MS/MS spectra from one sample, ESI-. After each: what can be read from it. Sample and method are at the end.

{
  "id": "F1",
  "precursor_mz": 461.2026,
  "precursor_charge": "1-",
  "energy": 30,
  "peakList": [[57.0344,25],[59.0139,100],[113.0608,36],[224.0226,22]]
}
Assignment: The ion is C21H33O11-. Estimated probability 0.96. Observed at 2.3 min.
Assigned peaks: 57.0344 C3H5O-; 59.0139 C2H3O2-; 113.0608 C6H9O2-

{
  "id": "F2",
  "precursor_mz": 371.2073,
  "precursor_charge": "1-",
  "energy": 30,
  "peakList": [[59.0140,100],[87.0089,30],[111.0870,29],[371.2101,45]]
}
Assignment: The ion is C19H31O7-. Estimated probability 0.96. Observed at 2.3 min.
Assigned peaks: 59.0140 C2H3O2-; 87.0089 C3H3O3-; 371.2101 C19H31O7- (precursor)

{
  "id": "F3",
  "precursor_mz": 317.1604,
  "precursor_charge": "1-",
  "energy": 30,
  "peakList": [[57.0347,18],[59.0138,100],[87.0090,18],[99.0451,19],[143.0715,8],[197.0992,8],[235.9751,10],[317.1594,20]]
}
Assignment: The ion is C15H25O7-. Estimated probability 0.92. Observed at 2.3 min.
Assigned peaks: 57.0347 C3H5O-; 59.0138 C2H3O2-; 87.0090 C3H3O3-; 99.0451 C5H7O2-; 143.0715 C7H11O3-; 317.1594 C15H25O7- (precursor)

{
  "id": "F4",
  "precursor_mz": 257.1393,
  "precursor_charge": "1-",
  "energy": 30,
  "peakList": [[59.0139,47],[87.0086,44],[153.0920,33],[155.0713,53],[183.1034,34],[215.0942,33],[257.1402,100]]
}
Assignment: The ion is C13H21O5-. Estimated probability 0.96. Observed at 2.3 min.
Assigned peaks: 59.0139 C2H3O2-; 87.0086 C3H3O3-; 153.0920 C9H13O2-; 155.0713 C8H11O3-; 183.1034 C10H15O3-; 257.1402 C13H21O5- (precursor)

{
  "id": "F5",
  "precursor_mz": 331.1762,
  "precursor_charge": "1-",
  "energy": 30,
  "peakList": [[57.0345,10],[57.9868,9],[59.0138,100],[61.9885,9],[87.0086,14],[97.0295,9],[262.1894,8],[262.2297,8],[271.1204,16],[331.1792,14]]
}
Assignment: The ion is C16H27O7-. Estimated probability 0.98. Observed at 2.3 min.
Assigned peaks: 57.0345 C3H5O-; 59.0138 C2H3O2-; 87.0086 C3H3O3-; 97.0295 C5H5O2-; 331.1792 C16H27O7- (precursor)

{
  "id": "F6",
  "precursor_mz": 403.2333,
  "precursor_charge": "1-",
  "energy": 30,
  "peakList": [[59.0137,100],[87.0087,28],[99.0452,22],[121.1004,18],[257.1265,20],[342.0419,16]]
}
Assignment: The ion is C20H35O8-. Estimated probability 0.99. Observed at 2.3 min.
Assigned peaks: 59.0137 C2H3O2-; 87.0087 C3H3O3-; 99.0452 C5H7O2-

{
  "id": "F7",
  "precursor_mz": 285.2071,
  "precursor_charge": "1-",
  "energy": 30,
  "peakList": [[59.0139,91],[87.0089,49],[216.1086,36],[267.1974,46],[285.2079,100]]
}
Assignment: The ion is C16H29O4-. Estimated probability 1.00. Observed at 2.3 min.
Assigned peaks: 59.0139 C2H3O2-; 87.0089 C3H3O3-; 267.1974 C16H27O3-; 285.2079 C16H29O4- (precursor)

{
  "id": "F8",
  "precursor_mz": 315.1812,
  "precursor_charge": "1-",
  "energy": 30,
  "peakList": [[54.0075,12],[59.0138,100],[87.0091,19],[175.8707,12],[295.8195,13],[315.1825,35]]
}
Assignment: The ion is C16H27O6-. Estimated probability 0.91. Observed at 2.3 min.
Assigned peaks: 59.0138 C2H3O2-; 87.0091 C3H3O3-; 315.1825 C16H27O6- (precursor)

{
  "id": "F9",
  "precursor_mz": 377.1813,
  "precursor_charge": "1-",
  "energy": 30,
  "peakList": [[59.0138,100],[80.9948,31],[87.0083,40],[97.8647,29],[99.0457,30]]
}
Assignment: The ion is C17H29O9-. Estimated probability 0.93. Observed at 2.3 min.
Assigned peaks: 59.0138 C2H3O2-; 87.0083 C3H3O3-; 99.0457 C5H7O2-

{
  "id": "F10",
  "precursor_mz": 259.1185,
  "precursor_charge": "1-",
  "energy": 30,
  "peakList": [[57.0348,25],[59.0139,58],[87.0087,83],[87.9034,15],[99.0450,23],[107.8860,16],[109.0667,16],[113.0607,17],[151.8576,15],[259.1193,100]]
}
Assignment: The ion is C12H19O6-. Estimated probability 0.99. Observed at 2.3 min.
Assigned peaks: 57.0348 C3H5O-; 59.0139 C2H3O2-; 87.0087 C3H3O3-; 99.0450 C5H7O2-; 109.0667 C7H9O-; 113.0607 C6H9O2-; 259.1193 C12H19O6- (precursor)

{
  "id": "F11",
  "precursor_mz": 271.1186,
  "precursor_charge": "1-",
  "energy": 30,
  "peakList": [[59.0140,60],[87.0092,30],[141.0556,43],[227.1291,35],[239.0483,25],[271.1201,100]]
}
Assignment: The ion is C13H19O6-. Estimated probability 0.95. Observed at 2.3 min.
Assigned peaks: 59.0140 C2H3O2-; 87.0092 C3H3O3-; 141.0556 C7H9O3-; 227.1291 C12H19O4-; 271.1201 C13H19O6- (precursor)
Ranked candidates for C13H20O6 [M-H]-: Asperitaconic acid B, C=C(C(=O)O)C(CCCCCCOC(C)=O)C(=O)O: 8%; 6-Acetoxy-piliformic-acid, CC(=O)OCCCCCC=C(C(=O)O)C(C)C(=O)O: 5%; something else: 87%

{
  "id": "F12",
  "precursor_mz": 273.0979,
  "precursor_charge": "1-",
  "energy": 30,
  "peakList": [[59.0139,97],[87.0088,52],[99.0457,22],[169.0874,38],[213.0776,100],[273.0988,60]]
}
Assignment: The ion is C12H17O7-. Estimated probability 0.99. Observed at 2.3 min.
Assigned peaks: 59.0139 C2H3O2-; 87.0088 C3H3O3-; 99.0457 C5H7O2-; 169.0874 C9H13O3-; 213.0776 C10H13O5-; 273.0988 C12H17O7- (precursor)

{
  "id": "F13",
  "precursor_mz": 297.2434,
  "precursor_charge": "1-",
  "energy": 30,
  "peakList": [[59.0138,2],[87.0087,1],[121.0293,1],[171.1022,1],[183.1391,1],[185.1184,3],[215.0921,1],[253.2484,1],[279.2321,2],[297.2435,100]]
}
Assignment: The ion is C18H33O3-. Estimated probability 0.99. Observed at 2.4 min.
Assigned peaks: 59.0138 C2H3O2-; 87.0087 C3H3O3-; 171.1022 C9H15O3-; 183.1391 C11H19O2-; 185.1184 C10H17O3-; 279.2321 C18H31O2-; 297.2435 C18H33O3- (precursor)

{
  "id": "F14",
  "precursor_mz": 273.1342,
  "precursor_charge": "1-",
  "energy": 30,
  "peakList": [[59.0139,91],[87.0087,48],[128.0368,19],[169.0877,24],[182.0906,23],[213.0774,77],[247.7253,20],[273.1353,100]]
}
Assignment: The ion is C13H21O6-. Estimated probability 1.00. Observed at 2.4 min.
Assigned peaks: 59.0139 C2H3O2-; 87.0087 C3H3O3-; 169.0877 C9H13O3-; 213.0774 C10H13O5-; 273.1353 C13H21O6- (precursor)

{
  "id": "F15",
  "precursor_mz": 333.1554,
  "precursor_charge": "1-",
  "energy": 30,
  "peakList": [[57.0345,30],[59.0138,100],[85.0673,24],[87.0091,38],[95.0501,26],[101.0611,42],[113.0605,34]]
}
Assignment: The ion is C15H25O8-. Estimated probability 0.98. Observed at 2.4 min.
Assigned peaks: 57.0345 C3H5O-; 59.0138 C2H3O2-; 87.0091 C3H3O3-; 95.0501 C6H7O-; 101.0611 C5H9O2-; 113.0605 C6H9O2-

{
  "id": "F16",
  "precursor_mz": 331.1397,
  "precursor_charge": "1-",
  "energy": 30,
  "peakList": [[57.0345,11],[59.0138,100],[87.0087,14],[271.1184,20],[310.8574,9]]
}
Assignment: The ion is C15H23O8-. Estimated probability 0.99. Observed at 2.4 min.
Assigned peaks: 57.0345 C3H5O-; 59.0138 C2H3O2-; 87.0087 C3H3O3-; 271.1184 C13H19O6-

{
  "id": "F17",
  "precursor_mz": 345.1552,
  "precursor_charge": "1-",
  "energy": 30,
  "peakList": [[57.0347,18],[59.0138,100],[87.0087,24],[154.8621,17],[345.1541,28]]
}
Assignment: The ion is C16H25O8-. Estimated probability 0.96. Observed at 2.4 min.
Assigned peaks: 57.0347 C3H5O-; 59.0138 C2H3O2-; 87.0087 C3H3O3-; 345.1541 C16H25O8- (precursor)

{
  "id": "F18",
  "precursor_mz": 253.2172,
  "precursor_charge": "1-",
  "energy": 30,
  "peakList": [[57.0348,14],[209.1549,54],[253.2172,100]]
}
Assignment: Likely formula C16H30O2 ([M-H]-, ion C16H29O2-). Estimated probability 0.98. Observed at 2.4 min.
Assigned peaks: 57.0348 C3H5O-; 209.1549 C13H21O2-; 253.2172 C16H29O2- (precursor)

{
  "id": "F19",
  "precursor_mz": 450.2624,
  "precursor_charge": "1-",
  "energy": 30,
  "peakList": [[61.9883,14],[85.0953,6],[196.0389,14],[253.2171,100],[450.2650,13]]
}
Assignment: The ion is C21H41NO7P-. Class: Glycerophospholipids. Estimated probability 0.98. Observed at 2.4 min.
Assigned peaks: 196.0389 C5H11NO5P-; 253.2171 C16H29O2-; 450.2650 C21H41NO7P- (precursor)

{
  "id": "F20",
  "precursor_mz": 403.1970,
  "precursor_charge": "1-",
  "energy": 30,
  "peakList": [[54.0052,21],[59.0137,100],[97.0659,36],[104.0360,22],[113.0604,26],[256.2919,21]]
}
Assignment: The ion is C19H31O9-. Estimated probability 0.99. Observed at 2.4 min.
Assigned peaks: 59.0137 C2H3O2-; 97.0659 C6H9O-; 113.0604 C6H9O2-

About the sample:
Species: Caenorhabditis elegans
Mass spectrometer: Thermo Orbitrap ID-X Tribrid
Sample: genotype: wild type; material: whole worms (day 1 adults); method: negative mode lipidomics, C18; medium: NGM plates with OP50, 51 mM NaCl; time: day 1 adult; chromatography: Reversed phase; Thermo Accucore Vanquish C18+ UHPLC (100 x 2.1mm, 1.5um)
Project: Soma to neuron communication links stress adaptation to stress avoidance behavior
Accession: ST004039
